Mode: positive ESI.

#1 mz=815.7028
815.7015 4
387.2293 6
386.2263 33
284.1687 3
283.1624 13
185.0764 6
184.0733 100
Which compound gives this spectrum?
[M+H]+ of SM 42:1;O2, C47H95N2O6P (rule-based lipid annotation). Eluted at 7.4 min.
Fragment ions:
- m/z 184.0733 C5H15NO4P+
- m/z 815.7015 precursor

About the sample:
Acquired on: maXis
Study design: Untargeted LC-MS/MS metabolomics of non-fermented liquid foods and beverages such as sauces, juices, milks and sodas, from the Global FoodOmics project. Samples are ethanol extracts of diverse food items, with blanks and a standard mix as controls.
Run details: run type: blank; method: C18 RP-UHPLC, positive mode, maXis Impact
Data set: GFOP - Food - Plate8 normalLQ
